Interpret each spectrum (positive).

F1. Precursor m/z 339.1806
strong (>30%): 159.1171 [C12H15+] 183.1169 [C14H15+] 187.1120 [C13H15O+] 197.1328 [C15H17+] 201.1275 [C14H17O+] 225.1278 [C16H17O+] 229.1226 [C15H17O2+] 243.1383 [C16H19O2+ (C2H8O4 lost)] 261.1488 [C16H21O3+ (C2H6O3 lost)] 271.1332 [C17H19O3+ (CH8O3 lost)] 275.1639 [C17H23O3+ (CH2O2 + H2O lost)] 289.1435 [C17H21O4+ (CH6O2 lost)] 303.1596 [C18H23O4+ (2 H2O lost)] 321.1699 [C18H25O5+ (H2O lost)]
ID: Composition C18H27O6+; not identified further. Observed at 6.6 min.

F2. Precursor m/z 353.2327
strong (>30%): 95.0856 [C7H11+] 107.0856 [C8H11+] 109.1013 [C8H13+] 119.0856 [C9H11+] 127.1118 [C8H15O+] 133.1013 [C10H13+] 145.1013 [C11H13+] 157.1014 [C12H13+] 159.1170 [C12H15+] 171.1169 [C13H15+] 185.1326 [C14H17+] 243.1382 299.2007 [C20H27O2+ (3 H2O lost)] 317.2114 [C20H29O3+ (2 H2O lost)]
ID: Composition C20H33O5+; not identified further. Observed at 6.6 min.

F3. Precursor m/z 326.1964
strong (>30%): 245.1539 [C16H21O2+ (CH7NO3 lost)] 273.1488 [C17H21O3+ (2 H2O + NH3 lost)] 291.1590 [C17H23O4+ (H2O + NH3 lost)]
medium (5-30%): 145.1013 [C11H13+] 199.1483 [C15H19+] 227.1433 [C16H19O+ (CH9NO4 lost)] 231.1380 [C15H19O2+ (C2H9NO3 lost)] 255.1382 [C17H19O2+ (H9NO3 lost)] 309.1697 [C17H25O5+ (NH3 lost)]
weak (<5%): 105.0700 [C8H9+] 157.1014 [C12H13+] 189.0913 209.1328 [C16H17+] 309.1335
ID: Ion C17H28NO5+, likely [M+NH4]+ of C17H24O5; structure open. Observed at 6.6 min.

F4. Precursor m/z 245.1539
strong (>30%): 245.1540 [C16H21O2+ (precursor)]
medium (5-30%): 105.0700 [C8H9+] 107.0857 [C8H11+] 119.0858 [C9H11+] 131.0857 [C10H11+] 143.0858 [C11H11+] 145.1014 [C11H13+] 157.1014 [C12H13+ (C4H8O2 lost)] 159.1171 [C12H15+ (C4H6O2 lost)] 171.1168 [C13H15+ (C3H6O2 lost)] 185.0964 [C13H13O+ (C3H8O lost)] 185.1327 [C14H17+ (C2H4O2 lost)] 199.1485 [C15H19+ (CH2O2 lost)] 227.1439 [C16H19O+ (H2O lost)]
ID: Composition C16H21O2+; not identified further. Possibly an in-source product of F3. Observed at 6.6 min.

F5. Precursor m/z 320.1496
strong (>30%): 147.0442 [C9H7O2+] 239.1070 [C16H15O2+ (CH7NO3 lost)] 285.1124 [C17H17O4+ (H2O + NH3 lost)] 303.1232 [C17H19O5+ (NH3 lost)]
medium (5-30%): 163.0393 [C9H7O3+] 211.1123 [C15H15O+] 221.0970 [C16H13O+ (CH9NO4 lost)] 223.1121 [C16H15O+ (CH7NO4 lost)] 241.1226 [C16H17O2+ (CH5NO3 lost)] 257.1173 [C16H17O3+ (CH5NO2 lost)] 267.1018 [C17H15O3+ (2 H2O + NH3 lost)] 320.1518 [C17H22NO5+ (precursor)]
weak (<5%): 165.0554 195.1171
ID: Composition C17H22NO5+; not identified further. Observed at 6.6 min.

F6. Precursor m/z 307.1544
strong (>30%): 119.0857 [C9H11+] 121.0649 [C8H9O+] 145.1013 [C11H13+] 151.0756 [C9H11O2+] 161.0964 [C11H13O+] 197.1327 [C15H17+] 225.1278 [C16H17O+ (CH6O4 lost)] 229.1229 [C15H17O2+ (C2H6O3 lost)] 243.1383 [C16H19O2+ (CH2O2 + H2O lost)] 253.1227 [C17H17O2+ (3 H2O lost)] 271.1342 [C17H19O3+ (2 H2O lost)] 289.1449 289.1811 307.1555 [C17H23O5+ (precursor)]
ID: Composition C17H23O5+; not identified further. Observed at 6.7 min.

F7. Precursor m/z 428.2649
strong (>30%): 109.1013 [C8H13+] 119.0857 [C9H11+] 127.1119 [C8H15O+] 145.1014 [C11H13+] 157.1015 [C12H13+] 183.1169 [C14H15+] 189.0912 [C12H13O2+] 227.1433 [C16H19O+] 229.1228 [C15H17O2+] 297.1846 [C20H25O2+] 315.1962 [C20H27O3+] 375.1806 393.1533 393.1926
ID: Ion C22H38NO7+, likely [M+NH4]+ of C22H34O7; structure open. Observed at 6.7 min.

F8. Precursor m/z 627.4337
strong (>30%): 210.1492 [C12H20NO2+] 627.4337 [C32H59N4O8+ (precursor)]
medium (5-30%): 100.1122 [C6H14N+] 111.0443 [C6H7O2+] 128.0708 [C6H10NO2+] 182.1543 [C11H20NO+] 209.1652 [C12H21N2O+] 228.1599 [C12H22NO3+] 242.1755 [C13H24NO3+] 259.2021 [C13H27N2O3+] 337.2128 [C18H29N2O4+] 369.2390 [C19H33N2O5+] 468.3445 [C25H46N3O5+] 595.4080 [C31H55N4O7+ (CH4O lost)]
ID: Ion C32H59N4O8+, likely [M+H]+ of C32H58N4O8; structure open. Observed at 6.7 min.

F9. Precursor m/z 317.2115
strong (>30%): 105.0701 [C8H9+] 145.1014 [C11H13+] 229.1591 [C16H21O+ (C4H8O2 lost)] 247.1697 [C16H23O2+ (C4H6O lost)] 299.2005 [C20H27O2+ (H2O lost)] 317.2106 [C20H29O3+ (precursor)]
medium (5-30%): 91.0556 119.0857 [C9H11+] 131.0858 [C10H11+] 133.1014 [C10H13+] 177.0913 [C11H13O2+] 191.1069 [C12H15O2+] 219.1383 [C14H19O2+ (C6H10O lost)] 285.1239
ID: Composition C20H29O3+; not identified further. Observed at 6.7 min.

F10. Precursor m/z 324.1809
strong (>30%): 105.0700 [C8H9+] 157.1014 [C12H13+] 183.1170 [C14H15+] 197.1326 [C15H17+] 225.1277 [C16H17O+ (CH9NO4 lost)] 227.1432 [C16H19O+ (CH7NO4 lost)] 243.1383 [C16H19O2+ (CH7NO3 lost)] 253.1226 [C17H17O2+ (H9NO3 lost)] 261.1489 [C16H21O3+ (CH5NO2 lost)] 271.1332 [C17H19O3+ (2 H2O + NH3 lost)] 289.1440 [C17H21O4+ (H2O + NH3 lost)] 307.1544 [C17H23O5+ (NH3 lost)]
medium (5-30%): 185.1326 [C14H17+] 215.1433 [C15H19O+]
ID: Ion C17H26NO5+, likely [M+NH4]+ of C17H22O5; structure open. Observed at 6.8 min.
Possible structures for C17H22O5 [M+NH4]+ (probability): Tenulin, CC1CC2OC(=O)C3(C)C2C(OC3(C)O)C2(C)C(=O)C=CC12 (0.13); none of these (0.87)

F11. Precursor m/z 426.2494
strong (>30%): 109.0650 [C7H9O+] 139.0755 [C8H11O2+] 165.1277 [C11H17O+] 175.1120 [C12H15O+] 192.1385 [C12H18NO+] 193.1225 [C12H17O2+] 210.1492 [C12H20NO2+] 394.2235 [C21H32NO6+ (CH4O lost)] 408.2394 [C22H34NO6+ (H2O lost)] 426.2503 [C22H36NO7+ (precursor)]
medium (5-30%): 81.0702 [C6H9+] 97.0649 [C6H9O+] 147.1170 [C11H15+] 391.1761
ID: Composition C22H36NO7+; not identified further. Observed at 6.8 min.

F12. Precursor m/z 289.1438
strong (>30%): 105.0701 [C8H9+] 157.1015 [C12H13+] 169.1014 [C13H13+] 183.1171 [C14H15+] 197.1328 [C15H17+ (C2H4O4 lost)] 211.1486 [C16H19+ (CH2O4 lost)] 215.1434 [C15H19O+ (C2H2O3 lost)] 225.1280 [C16H17O+ (CH2O2 + H2O lost)] 229.1590 243.1379 [C16H19O2+ (CH2O2 lost)] 257.1541 271.1336 [C17H19O3+ (H2O lost)] 271.1698 289.1444 [C17H21O4+ (precursor)]
ID: Composition C17H21O4+; not identified further. May be an in-source fragment of F10. Observed at 6.8 min.

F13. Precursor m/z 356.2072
strong (>30%): 197.1328 [C15H17+] 215.1434 [C15H19O+] 225.1280 [C16H17O+] 243.1384 [C16H19O2+] 257.1549 [C17H21O2+ (CH9NO4 lost)] 261.1497 [C16H21O3+ (C2H9NO3 lost)] 271.1333 [C17H19O3+ (CH11NO3 lost)] 275.1653 [C17H23O3+ (CH7NO3 lost)] 289.1436 [C17H21O4+ (CH9NO2 lost)] 303.1604 [C18H23O4+ (2 H2O + NH3 lost)] 307.1556 321.1713 [C18H25O5+ (H2O + NH3 lost)] 339.1818 [C18H27O6+ (NH3 lost)]
medium (5-30%): 321.1344
ID: Ion C18H30NO6+, likely [M+NH4]+ of C18H26O6; structure open. Observed at 6.8 min.

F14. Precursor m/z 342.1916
strong (>30%): 243.1383 [C16H19O2+ (CH9NO4 lost)] 289.1439 [C17H21O4+ (2 H2O + NH3 lost)] 307.1546 [C17H23O5+ (H2O + NH3 lost)]
medium (5-30%): 163.0756 [C10H11O2+] 197.1327 [C15H17+] 201.0912 205.1225 [C13H17O2+] 215.1434 [C15H19O+] 225.1279 [C16H17O+] 233.1540 [C15H21O2+] 261.1490 [C16H21O3+ (CH7NO3 lost)] 265.1436 [C15H21O4+ (C2H7NO2 lost)] 271.1334 [C17H19O3+ (H9NO3 lost)] 325.1648 [C17H25O6+ (NH3 lost)]
ID: Ion C17H28NO6+, likely [M+NH4]+ of C17H24O6; structure open. Observed at 6.8 min.

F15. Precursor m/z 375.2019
strong (>30%): 129.0184 [C5H5O4+] 139.0028 157.0135 [C6H5O5+] 185.0812 [C9H13O4+]
medium (5-30%): 95.0857 [C7H11+] 107.0856 [C8H11+] 109.1014 [C8H13+] 111.0078 [C5H3O3+] 131.0858 [C10H11+] 145.1013 [C11H13+] 183.0655 [C9H11O4+] 211.0603 257.1376 357.1935
ID: Ion C18H31O8+, likely [M+H]+ of C18H30O8; structure open. Class: Carboxylic acids and derivatives. Observed at 6.8 min.

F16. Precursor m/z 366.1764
strong (>30%): 129.0184 [C5H5O4+] 143.0341 [C6H7O4+] 185.0811 [C9H13O4+] 217.1073 [C10H17O5+]
medium (5-30%): 87.0442 [C4H7O2+] 101.0599 [C5H9O2+] 171.0291 [C7H7O5+] 203.0914 [C9H15O5+] 331.1541 349.1645
weak (<5%): 101.0235 [C4H5O3+] 111.0078 [C5H3O3+] 263.1128 [C11H19O7+] 303.1596
ID: Ion C15H28NO9+, likely [M+NH4]+ of C15H24O9; structure open. Observed at 6.9 min.

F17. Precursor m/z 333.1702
strong (>30%): 107.0856 [C8H11+] 109.1013 [C8H13+] 131.0857 [C10H11+] 145.1013 [C11H13+] 157.1014 [C12H13+] 159.1171 [C12H15+] 171.1171 [C13H15+] 213.1278 [C15H17O+] 227.1433 [C16H19O+] 229.1589 [C16H21O+] 255.1385 [C17H19O2+ (C2H6O3 lost)] 315.1593 [C19H23O4+ (H2O lost)] 315.1960 333.1696 [C19H25O5+ (precursor)]
ID: Composition C19H25O5+; not identified further. Observed at 7.0 min.

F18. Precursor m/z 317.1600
strong (>30%): 129.0184 [C5H5O4+] 139.0028 143.0341 [C6H7O4+] 157.0135 [C6H5O5+] 171.0291 [C7H7O5+] 185.0812 [C9H13O4+]
medium (5-30%): 87.0443 [C4H7O2+] 109.1013 [C8H13+] 111.0078 [C5H3O3+] 183.0656 [C9H11O4+] 217.1073 [C10H17O5+] 257.1291 285.1237 299.1506
ID: Composition C15H25O7+; not identified further. Observed at 7.0 min.

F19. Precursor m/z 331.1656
strong (>30%): 148.0758 [C9H10NO+] 180.1021 [C10H14NO2+] 208.0971 [C11H14NO3+]
medium (5-30%): 136.0759 [C8H10NO+] 174.0916 [C11H12NO+] 176.0708 [C10H10NO2+] 194.0814 [C10H12NO3+] 229.1346 [C14H17N2O+] 271.1454 [C16H19N2O2+ (C2H4O2 lost)] 299.1391 [C17H19N2O3+ (CH4O lost)]
weak (<5%): 106.0652 [C7H8N+] 134.0601 169.0861 303.1705
ID: Composition C18H23N2O4+; not identified further. Observed at 7.0 min.

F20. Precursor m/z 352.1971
strong (>30%): 129.0184 [C5H5O4+] 143.0341 [C6H7O4+] 185.0811 [C9H13O4+]
medium (5-30%): 171.0290 [C7H7O5+] 183.0656 [C9H11O4+] 217.1074 [C10H17O5+] 299.1512 317.1615 335.1492 335.1862
weak (<5%): 101.0235 [C4H5O3+] 111.0079 [C5H3O3+] 139.0028 157.0134 [C6H5O5+]
ID: Ion C15H30NO8+, likely [M+NH4]+ of C15H26O8; structure open. Observed at 7.0 min.

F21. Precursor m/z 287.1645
strong (>30%): 131.0858 [C10H11+] 195.1172 [C15H15+ (C3H8O3 lost)] 209.1332 [C16H17+ (C2H6O3 lost)] 213.1279 [C15H17O+ (C3H6O2 lost)] 223.1128 [C16H15O+ (C2H8O2 lost)] 227.1435 [C16H19O+ (C2H4O2 lost)] 255.1388 [C17H19O2+ (CH4O lost)] 269.1544 [C18H21O2+ (H2O lost)] 287.1652 [C18H23O3+ (precursor)]
medium (5-30%): 143.0859 [C11H11+] 157.1015 [C12H13+] 159.0807 [C11H11O+] 185.1327 [C14H17+] 269.1183
ID: Composition C18H23O3+; not identified further. Observed at 7.0 min.

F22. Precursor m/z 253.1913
strong (>30%): 111.0805 [C7H11O+] 128.1071 [C7H14NO+]
medium (5-30%): 96.0808 [C6H10N+] 100.1121 [C6H14N+] 212.1435 253.1917 [C14H25N2O2+ (precursor)]
weak (<5%): 79.0545 125.0962 208.1698 235.1332
ID: Composition C14H25N2O2+; not identified further. Observed at 7.1 min.

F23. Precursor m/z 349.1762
strong (>30%): 257.1288 [C15H17N2O2+ (C3H8O3 lost)] 285.1236 [C16H17N2O3+ (C2H8O2 lost)] 317.1498 [C17H21N2O4+ (CH4O lost)]
medium (5-30%): 101.0598 [C5H9O2+] 229.1347 [C14H17N2O+] 243.1135 [C14H15N2O2+] 331.1908
weak (<5%): 138.0914 148.0394 212.1071 240.1022
ID: Ion C18H25N2O5+, likely [M+H]+ of C18H24N2O5; structure open. Observed at 7.1 min.

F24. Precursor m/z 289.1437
strong (>30%): 93.0700 [C7H9+] 105.0700 [C8H9+] 149.0599 [C9H9O2+] 151.0756 [C9H11O2+] 197.1327 [C15H17+ (C2H4O4 lost)] 215.1434 [C15H19O+ (C2H2O3 lost)] 221.1537 225.1277 [C16H17O+ (CH2O2 + H2O lost)] 227.1433 [C16H19O+ (CH2O3 lost)] 243.1382 [C16H19O2+ (CH2O2 lost)] 271.1336 [C17H19O3+ (H2O lost)] 289.1442 [C17H21O4+ (precursor)]
medium (5-30%): 129.0184 [C5H5O4+] 157.1014 [C12H13+]
ID: Composition C17H21O4+; not identified further. Observed at 7.1 min.

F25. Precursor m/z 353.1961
strong (>30%): 129.0184 [C5H5O4+] 135.0806 [C9H11O+] 163.0756 [C10H11O2+] 183.1169 [C14H15+] 186.0844 187.1119 [C13H15O+] 201.1275 [C14H17O+] 229.1227 243.1384 [C16H19O2+] 271.1333 [C17H19O3+ (C2H10O3 lost)] 275.1646 [C17H23O3+ (C2H6O3 lost)] 303.1593 [C18H23O4+ (CH6O2 lost)] 317.1752 [C19H25O4+ (2 H2O lost)] 335.1859 [C19H27O5+ (H2O lost)]
ID: Composition C19H29O6+; not identified further. Observed at 7.1 min.

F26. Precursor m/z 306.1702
strong (>30%): 225.1275 [C16H17O+ (CH7NO3 lost)] 271.1330 [C17H19O3+ (H2O + NH3 lost)] 289.1435 [C17H21O4+ (NH3 lost)]
medium (5-30%): 81.0701 93.0699 [C7H9+] 105.0699 [C8H9+] 147.0441 151.0755 197.1325 [C15H17+] 207.1169 [C16H15+ (CH9NO4 lost)] 215.1433 243.1381 [C16H19O2+ (CH5NO2 lost)] 306.1704 [C17H24NO4+ (precursor)]
weak (<5%): 143.0856 [C11H11+]
ID: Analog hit: 11a-Hydroxy-4,4,9-trimethyl-9-vinyl-1,2,3,4,9,10,11,11a-octahydrodibenzo[c,e]oxepine-5,7-dione | C=CC1(C)C=C2C(=O)OC(=O)C3=C(CCCC3(C)C)C2(O)CC1 | [M+NH4]+ | delta -28.0313 | -C2H4. Likely C17H20O4, observed as [M+NH4]+. Treat the relationship as a lead only. Observed at 7.2 min.

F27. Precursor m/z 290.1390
strong (>30%): 209.0963 [C15H13O+ (CH7NO3 lost)] 227.1069 [C15H15O2+ (CH5NO2 lost)] 273.1124 [C16H17O4+ (NH3 lost)]
medium (5-30%): 133.0285 [C8H5O2+] 135.0441 [C8H7O2+] 255.1016 [C16H15O3+ (H2O + NH3 lost)] 290.1410 [C16H20NO4+ (precursor)]
weak (<5%): 95.0856 155.0706 181.1013 193.1013 [C15H13+ (CH7NO4 lost)] 194.0726 211.1117
ID: Ion C16H20NO4+, likely [M+NH4]+ of C16H16O4; structure open. Observed at 7.2 min.

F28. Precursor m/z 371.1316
strong (>30%): 271.0793 [C10H16NaO7+] 371.1320 [C15H24NaO9+ (precursor)]
medium (5-30%): 101.0599 [C5H9O2+] 141.0524 [C5H10NaO3+] 225.0737 [C9H14NaO5+] 297.0586 [C11H14NaO8+ (C4H10O lost)] 325.1262 [C14H22NaO7+ (CH2O2 lost)]
weak (<5%): 107.0855 [C8H11+] 119.0857 181.0845 [C8H14NaO3+] 183.0638 207.0631 [C9H12NaO4+] 253.0687 [C10H14NaO6+] 255.0480 [C9H12NaO7+]
ID: Ion C15H24NaO9+, likely [M+Na]+ of C15H24O9; structure open. Observed at 7.2 min.

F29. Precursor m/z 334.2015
strong (>30%): 334.2025 [C19H28NO4+ (precursor)]
medium (5-30%): 93.0700 [C7H9+] 105.0700 [C8H9+] 139.0029 157.0132 197.1329 [C15H17+] 225.1285 [C16H17O+] 243.1385 [C16H19O2+ (C3H9NO2 lost)] 271.1334 [C17H19O3+ (C2H9NO lost)] 289.1432 [C17H21O4+ (C2H7N lost)] 299.1644 [C19H23O3+ (H2O + NH3 lost)] 316.1933 317.1393 317.1757 [C19H25O4+ (NH3 lost)]
ID: Composition C19H28NO4+; not identified further. Observed at 7.3 min.

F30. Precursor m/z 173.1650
strong (>30%): 130.1591 [C8H20N+ (HNCO lost)] 173.1650 [C9H21N2O+ (precursor)]
medium (5-30%): 117.1023 [C5H13N2O+ (C4H8 lost)] 156.1385 [C9H18NO+ (NH3 lost)]
weak (<5%): 100.0758
ID: Ion C9H21N2O+, likely [M+H]+ of C9H20N2O; structure open. Observed at 7.3 min.
Possible structures for C9H20N2O [M+H]+ (probability): 1,1-dibutylurea, CCCCN(CCCC)C(N)=O (0.46); none of these (0.54)

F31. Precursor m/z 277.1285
strong (>30%): 129.0183 [C5H5O4+] 143.0340 [C6H7O4+] 185.0810 [C9H13O4+ (C3H8O3 lost)]
medium (5-30%): 101.0234 [C4H5O3+] 111.0077 [C5H3O3+] 119.0340 [C4H7O4+] 139.0027
weak (<5%): 157.0134 171.0289 217.1071
ID: Composition C12H21O7+; not identified further. Observed at 7.3 min.

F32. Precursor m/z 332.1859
strong (>30%): 265.1440 [C15H21O4+ (C4H5N lost)] 279.1597 [C16H23O4+ (C3H3N lost)] 297.1707 332.1880 [C19H26NO4+ (precursor)]
medium (5-30%): 107.0856 [C8H11+] 139.0755 [C8H11O2+] 141.0911 [C8H13O2+] 219.1383 [C14H19O2+] 223.1139 247.1333 [C15H19O3+ (C4H7NO lost)] 269.1164 270.1318 287.1285 [C17H19O4+ (C2H7N lost)] 314.1790
ID: Composition C19H26NO4+; not identified further. Observed at 7.4 min.

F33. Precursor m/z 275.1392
strong (>30%): 138.0551 [C7H8NO2+] 229.1343 [C14H17N2O+ (CH2O2 lost)] 258.1128 [C15H16NO3+ (NH3 lost)]
medium (5-30%): 138.0914 [C8H12NO+] 164.0707 [C9H10NO2+] 202.0863 [C12H12NO2+ (C3H7NO lost)] 202.1228 [C13H16NO+ (C2H3NO2 lost)] 230.1181 [C14H16NO2+ (CH3NO lost)] 247.1812 275.1388 [C15H19N2O3+ (precursor)]
weak (<5%): 122.0602 190.0864 257.1275 257.1547
ID: Ion C15H19N2O3+, likely [M+H]+ of C15H18N2O3; structure open. Observed at 7.4 min.

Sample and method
Source given for the study: environmental samples
Acquired on: Q Exactive
Study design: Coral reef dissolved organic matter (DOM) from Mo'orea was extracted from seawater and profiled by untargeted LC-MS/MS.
Method: Q Exactive LC-MS/MS, PPL extract
Setting: coral reef, Mo'orea
Material: seawater DOM (PPL extract)
Project: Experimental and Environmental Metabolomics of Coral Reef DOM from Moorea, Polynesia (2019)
